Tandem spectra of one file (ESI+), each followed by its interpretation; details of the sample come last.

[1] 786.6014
86.096   0.02
184.073   1.00 C5H15NO4P+
786.602   0.03 precursor
Call: Ion formula C44H85NO8P+; adduct and structure open. Class: Glycerophospholipids.

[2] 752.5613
67.054   0.02
81.070   0.08 C6H9+
83.086   0.02
88.112   0.34 C5H14N+
89.116   0.07
93.070   0.05 C7H9+
95.086   0.09 C7H11+
109.101   0.02
121.101   0.05 C9H13+
163.148   0.02
184.074   0.02
292.299   0.03
363.290   1.00 C23H39O3+
390.277   0.23 C20H41NO4P+
611.537   0.03
Call: Ion formula C43H79NO7P+; adduct and structure open.

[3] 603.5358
67.055   0.09 C5H7+
69.070   0.12 C5H9+
81.070   0.08 C6H9+
83.086   0.16 C6H11+
95.086   0.12 C7H11+
97.101   0.12 C7H13+
109.101   0.12 C8H13+
121.102   0.08 C9H13+
135.117   0.09 C10H15+
151.148   0.07 C11H19+
265.254   0.12 C18H33O+
337.410   0.08
377.673   0.08
603.536   1.00 precursor
Call: Ion formula C39H71O4+; adduct and structure open.

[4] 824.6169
184.074   1.00 C5H15NO4P+
Call: Ion formula C47H87NO8P+; adduct and structure open. Class: Glycerophospholipids.

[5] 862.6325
184.073   1.00 C5H15NO4P+
764.510   0.02
862.630   0.03 precursor
Call: [M+H]+ of PC 42:6, C50H88NO8P (rule-based lipid annotation).

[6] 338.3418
55.055   0.03 C4H7+
55.962   0.03
57.070   0.11 C4H9+
69.070   0.14 C5H9+
71.086   0.12 C5H11+
81.070   0.15 C6H9+
83.081   0.03
83.086   0.25 C6H11+
85.101   0.04 C6H13+
95.086   0.14 C7H11+
97.101   0.19 C7H13+
100.076   0.06 C5H10NO+
109.101   0.06 C8H13+
111.117   0.14 C8H15+
114.092   0.07 C6H12NO+
121.101   0.14 C9H13+
125.096   0.05 C8H13O+
125.133   0.04 C9H17+
128.107   0.06 C7H14NO+
135.117   0.14 C10H15+
139.112   0.03 C9H15O+
149.133   0.06 C11H17+
156.138   0.03 C9H18NO+
163.147   0.06 C12H19+
198.185   0.04 C12H24NO+
205.195   0.03
209.190   0.04 C14H25O+
219.937   0.03
251.061   0.03
253.126   0.03
303.304   0.33 C22H39+
321.315   0.43 C22H41O+
338.342   1.00 precursor
Call: Ion C22H44NO+, likely [M+H]+ of C22H43NO; structure open. Class: Fatty Acyls.

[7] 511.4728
57.070   0.78 C4H9+
71.086   1.00 C5H11+
85.101   0.78 C6H13+
99.117   0.07 C7H15+
101.060   0.27 C5H9O2+
111.044   0.37 C6H7O2+
113.133   0.12 C8H17+
129.055   0.76 C6H9O3+
201.960   0.07
319.247   0.06
Call: Ion formula C32H63O4+; adduct and structure open. Class: Fatty Acyls.

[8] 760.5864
184.073   1.00 C5H15NO4P+
760.586   0.03 precursor
Call: Ion C42H83NO8P+, likely [M+H]+ of C42H82NO8P; structure open.

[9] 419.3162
50.931   0.03
51.920   0.03
57.070   0.32 C4H9+
71.086   0.99 C5H11+
85.102   0.52 C6H13+
149.023   1.00 C8H5O3+
159.825   0.04
257.879   0.04
355.230   0.05
Call: Level 4: C26H42O4 | [M+H]+.

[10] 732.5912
86.097   0.03
184.074   1.00 C5H15NO4P+
732.583   0.02 precursor
Call: Ion C41H83NO7P+, likely [M+H]+ of C41H82NO7P; structure open. Class: Glycerophospholipids.

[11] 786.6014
184.074   1.00 C5H15NO4P+
786.602   0.03 precursor
Call: Ion formula C44H85NO8P+; adduct and structure open.

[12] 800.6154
184.074   1.00 C5H15NO4P+
Call: Ion C45H87NO8P+, likely [M+H]+ of C45H86NO8P; structure open. Class: Glycerophospholipids.

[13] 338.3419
57.070   0.13 C4H9+
67.054   0.07 C5H7+
69.070   0.12 C5H9+
71.086   0.13 C5H11+
81.070   0.12 C6H9+
83.086   0.19 C6H11+
85.101   0.04 C6H13+
95.086   0.15 C7H11+
97.065   0.03 C6H9O+
97.101   0.22 C7H13+
100.076   0.08 C5H10NO+
107.086   0.03 C8H11+
109.101   0.11 C8H13+
111.081   0.09 C7H11O+
111.117   0.18 C8H15+
114.091   0.11 C6H12NO+
121.101   0.13 C9H13+
123.117   0.07 C9H15+
125.096   0.04 C8H13O+
125.132   0.07 C9H17+
128.107   0.04 C7H14NO+
135.117   0.10 C10H15+
137.132   0.03 C10H17+
139.112   0.03 C9H15O+
142.123   0.03 C8H16NO+
149.133   0.08 C11H17+
163.149   0.10 C12H19+
165.164   0.03
170.155   0.02 C10H20NO+
184.170   0.05 C11H22NO+
198.186   0.03 C12H24NO+
212.202   0.02 C13H26NO+
240.233   0.02 C15H30NO+
303.305   0.29 C22H39+
321.315   0.39 C22H41O+
338.342   1.00 precursor
Call: [M+H]+ of FA 22:1 amide, C22H43NO; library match, given at the level the spectrum supports. (fatty acid amide). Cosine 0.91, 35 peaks.

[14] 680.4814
53.062   0.15
96.911   0.19
155.065   0.18
283.828   0.21
420.761   0.24
495.265   0.42 C30H40O4P+
519.877   0.20
551.327   1.00 C34H48O4P+
607.387   0.85
663.452   0.74 C42H64O4P+
Call: Ion formula C42H67NO4P+; adduct and structure open. Another ion of the same compound would help confirm this.

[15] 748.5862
86.096   0.02
184.074   1.00 C5H15NO4P+
185.077   0.04
186.078   0.02
748.580   0.02 precursor
Call: Ion C41H83NO8P+, likely [M+H]+ of C41H82NO8P; structure open. Class: Glycerophospholipids.

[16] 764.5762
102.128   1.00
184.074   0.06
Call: No confident match or formula.

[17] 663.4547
439.204   0.13 C26H32O4P+
495.266   1.00 C30H40O4P+
551.329   0.89 C34H48O4P+
607.392   0.43 C38H56O4P+
663.455   0.09 precursor
Call: Level 2: Tris(2,4-di-tert-butylphenyl)phosphate | C42H63O4P | [M+H]+ | CC(C)(C)c1ccc(OP(=O)(Oc2ccc(C(C)(C)C)cc2C(C)(C)C)Oc2ccc(C(C)(C)C)cc2C(C)(C)C)c(C(C)(C)C)c1. Class: Organic phosphoric acids and derivatives. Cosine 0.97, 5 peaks. May be an in-source fragment of scan 14.

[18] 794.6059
86.097   0.03
132.138   0.08 C7H18NO+
184.073   1.00 C5H15NO4P+
367.321   0.06 C23H43O3+
653.551   0.14
794.605   0.03 precursor
Call: Level 3: PC O-38:5 | C46H84NO7P | [M+H]+.

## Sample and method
Organism: Homo sapiens
Acquired on: Thermo Q Exactive Orbitrap
Material: LNCaP AI cells
Extract: butanol-methanol (1:1)
Method: positive polarity, reversed-phase C18
Strain: LNCaP AI
Run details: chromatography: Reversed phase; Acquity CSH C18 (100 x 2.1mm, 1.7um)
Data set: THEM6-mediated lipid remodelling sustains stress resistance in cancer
